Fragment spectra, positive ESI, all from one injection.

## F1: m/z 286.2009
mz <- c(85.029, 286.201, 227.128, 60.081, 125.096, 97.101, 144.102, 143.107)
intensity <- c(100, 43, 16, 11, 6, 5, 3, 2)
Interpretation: The ion is C15H28NO4+. Class: Fatty Acyls. Confidence 1.00. Observed at 3.0 min.
Fragment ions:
  m/z 60.081 C3H10N+
  m/z 85.029 C4H5O2+
  m/z 97.101 C7H13+
  m/z 125.096 C8H13O+
  m/z 227.128 C12H19O4+ loss of C3H9N
  m/z 286.201 C15H28NO4+ precursor

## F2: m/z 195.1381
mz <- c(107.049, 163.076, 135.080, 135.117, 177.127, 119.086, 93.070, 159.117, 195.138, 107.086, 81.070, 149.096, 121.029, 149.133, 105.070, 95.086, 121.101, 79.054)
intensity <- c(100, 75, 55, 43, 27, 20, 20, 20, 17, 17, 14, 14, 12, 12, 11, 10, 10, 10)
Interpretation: The ion is C12H19O2+. Confidence 1.00. Observed at 3.0 min.
Fragment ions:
  m/z 79.054 C6H7+
  m/z 81.070 C6H9+
  m/z 93.070 C7H9+
  m/z 95.086 C7H11+
  m/z 105.070 C8H9+ loss of C4H10O2
  m/z 107.049 C7H7O+ loss of C5H12O
  m/z 107.086 C8H11+ loss of C4H8O2
  m/z 119.086 C9H11+ loss of C3H8O2
  m/z 121.101 C9H13+ loss of C3H6O2
  m/z 135.080 C9H11O+ loss of C3H8O
  m/z 135.117 C10H15+ loss of C2H4O2
  m/z 149.096 C10H13O+ loss of C2H6O
  m/z 149.133 C11H17+ loss of CH2O2
  m/z 159.117 C12H15+ loss of 2 H2O
  m/z 177.127 C12H17O+ loss of H2O
  m/z 195.138 C12H19O2+ precursor

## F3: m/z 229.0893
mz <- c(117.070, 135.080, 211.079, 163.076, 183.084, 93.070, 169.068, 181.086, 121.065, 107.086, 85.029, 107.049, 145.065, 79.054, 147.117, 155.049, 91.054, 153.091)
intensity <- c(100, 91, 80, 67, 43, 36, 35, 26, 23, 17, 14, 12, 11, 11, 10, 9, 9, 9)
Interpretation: The ion is C11H17O3S+. Confidence 1.00. Observed at 3.1 min.
Fragment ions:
  m/z 79.054 C6H7+
  m/z 85.029 C4H5O2+
  m/z 91.054 C7H7+
  m/z 93.070 C7H9+
  m/z 107.049 C7H7O+
  m/z 107.086 C8H11+
  m/z 117.070 C9H9+
  m/z 121.065 C8H9O+
  m/z 135.080 C9H11O+ loss of C2H6O2S
  m/z 145.065 C10H9O+ loss of CH8O2S
  m/z 147.117 C11H15+ loss of H2O3S
  m/z 153.091 C9H13O2+ loss of C2H4OS
  m/z 163.076 C10H11O2+ loss of CH6OS
  m/z 169.068 C9H13OS+ loss of C2H4O2
  m/z 181.086 C10H13O3+ loss of CH4S
  m/z 183.084 C10H15OS+ loss of CH2O2
  m/z 211.079 C11H15O2S+ loss of H2O

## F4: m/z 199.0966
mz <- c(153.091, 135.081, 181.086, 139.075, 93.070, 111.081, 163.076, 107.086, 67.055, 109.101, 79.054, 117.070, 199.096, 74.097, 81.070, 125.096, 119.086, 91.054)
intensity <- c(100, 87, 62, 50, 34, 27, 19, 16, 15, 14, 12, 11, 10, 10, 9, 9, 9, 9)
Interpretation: Likely formula C10H14O4 ([M+H]+, ion C10H15O4+). Confidence 0.97. Observed at 3.1 min.
Fragment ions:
  m/z 67.055 C5H7+
  m/z 79.054 C6H7+
  m/z 81.070 C6H9+
  m/z 91.054 C7H7+
  m/z 93.070 C7H9+
  m/z 107.086 C8H11+ loss of C2H4O4
  m/z 109.101 C8H13+ loss of C2H2O4
  m/z 111.081 C7H11O+ loss of C3H4O3
  m/z 117.070 C9H9+ loss of CH6O4
  m/z 119.086 C9H11+ loss of CH4O4
  m/z 125.096 C8H13O+ loss of C2H2O3
  m/z 135.081 C9H11O+ loss of CH2O2 + H2O
  m/z 139.075 C8H11O2+ loss of C2H4O2
  m/z 153.091 C9H13O2+ loss of CH2O2
  m/z 163.076 C10H11O2+ loss of 2 H2O
  m/z 181.086 C10H13O3+ loss of H2O
  m/z 199.096 C10H15O4+ precursor

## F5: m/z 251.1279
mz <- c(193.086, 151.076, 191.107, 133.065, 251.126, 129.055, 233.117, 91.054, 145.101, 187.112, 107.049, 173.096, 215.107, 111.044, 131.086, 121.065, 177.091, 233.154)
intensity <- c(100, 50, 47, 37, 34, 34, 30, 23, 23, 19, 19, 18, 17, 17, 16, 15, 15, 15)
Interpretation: The ion is C14H19O4+. Confidence 0.99. Observed at 3.1 min.
Fragment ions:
  m/z 91.054 C7H7+
  m/z 107.049 C7H7O+
  m/z 111.044 C6H7O2+
  m/z 121.065 C8H9O+
  m/z 129.055 C6H9O3+
  m/z 131.086 C10H11+
  m/z 133.065 C9H9O+
  m/z 145.101 C11H13+
  m/z 151.076 C9H11O2+
  m/z 173.096 C12H13O+ loss of C2H6O3
  m/z 177.091 C11H13O2+ loss of C3H6O2
  m/z 187.112 C13H15O+ loss of CH2O2 + H2O
  m/z 191.107 C12H15O2+ loss of C2H4O2
  m/z 193.086 C11H13O3+ loss of C3H6O
  m/z 215.107 C14H15O2+ loss of 2 H2O
  m/z 233.117 C14H17O3+ loss of H2O
  m/z 251.126 C14H19O4+ precursor

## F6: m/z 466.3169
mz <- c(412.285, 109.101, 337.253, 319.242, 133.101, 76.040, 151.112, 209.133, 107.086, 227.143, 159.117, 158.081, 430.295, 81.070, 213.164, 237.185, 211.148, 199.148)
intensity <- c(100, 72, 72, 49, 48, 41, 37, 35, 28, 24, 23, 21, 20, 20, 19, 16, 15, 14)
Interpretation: Formula C26H43NO6, ion [M+H]+. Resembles glycocholic acid (CC(CCC(=O)NCC(=O)O)C1CCC2C3C(O)CC4CC(O)CCC4(C)C3CC(O)C12C) but not peak for peak; possibly an isomer. Observed at 3.1 min.
Fragment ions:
  m/z 76.040 C2H6NO2+
  m/z 81.070 C6H9+
  m/z 107.086 C8H11+
  m/z 109.101 C8H13+
  m/z 133.101 C10H13+
  m/z 158.081 C7H12NO3+
  m/z 159.117 C12H15+
  m/z 199.148 C15H19+
  m/z 209.133 C16H17+
  m/z 211.148 C16H19+
  m/z 213.164 C16H21+
  m/z 227.143 C16H19O+
  m/z 319.242 C24H31+
  m/z 337.253 C24H33O+
  m/z 412.285 C26H38NO3+ loss of 3 H2O
  m/z 430.295 C26H40NO4+ loss of 2 H2O

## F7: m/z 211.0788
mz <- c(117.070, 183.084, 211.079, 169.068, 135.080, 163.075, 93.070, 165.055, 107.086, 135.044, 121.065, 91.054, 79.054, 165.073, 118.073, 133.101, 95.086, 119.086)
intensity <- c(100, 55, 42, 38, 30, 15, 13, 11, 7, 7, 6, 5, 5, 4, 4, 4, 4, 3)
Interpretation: The ion is C11H15O2S+. Confidence 0.99. Observed at 3.1 min.
Fragment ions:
  m/z 79.054 C6H7+
  m/z 91.054 C7H7+
  m/z 93.070 C7H9+
  m/z 107.086 C8H11+
  m/z 117.070 C9H9+ loss of C2H6O2S
  m/z 121.065 C8H9O+ loss of C3H6OS
  m/z 135.044 C8H7O2+ loss of C3H8S
  m/z 135.080 C9H11O+ loss of C2H4OS
  m/z 163.075 C10H11O2+ loss of CH4S
  m/z 165.073 C10H13S+ loss of CH2O2
  m/z 169.068 C9H13OS+ loss of C2H2O
  m/z 183.084 C10H15OS+ loss of CO
  m/z 211.079 C11H15O2S+ precursor

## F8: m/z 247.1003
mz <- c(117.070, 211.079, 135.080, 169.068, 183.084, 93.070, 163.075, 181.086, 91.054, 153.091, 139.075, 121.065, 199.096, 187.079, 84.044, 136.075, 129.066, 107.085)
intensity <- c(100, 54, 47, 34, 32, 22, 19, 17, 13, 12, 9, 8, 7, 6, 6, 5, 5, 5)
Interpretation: Likely formula C11H18O4S ([M+H]+, ion C11H19O4S+). Confidence 0.98. Observed at 3.2 min.
Fragment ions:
  m/z 91.054 C7H7+
  m/z 93.070 C7H9+
  m/z 107.085 C8H11+
  m/z 117.070 C9H9+
  m/z 121.065 C8H9O+
  m/z 135.080 C9H11O+
  m/z 139.075 C8H11O2+
  m/z 153.091 C9H13O2+ loss of C2H6O2S
  m/z 163.075 C10H11O2+ loss of CH8O2S
  m/z 169.068 C9H13OS+ loss of C2H6O3
  m/z 181.086 C10H13O3+ loss of CH6OS
  m/z 183.084 C10H15OS+ loss of CH2O2 + H2O
  m/z 187.079 C9H15O2S+ loss of C2H4O2
  m/z 199.096 C10H15O4+ loss of CH4S
  m/z 211.079 C11H15O2S+ loss of 2 H2O

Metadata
Species: Homo sapiens
Instrument: Q Exactive
Extract: methanol
Method: C18 positive ESI, Q Exactive
Material: urine
Clinical group: healthy
Study: Amerindians UrbanizationGradient
MassIVE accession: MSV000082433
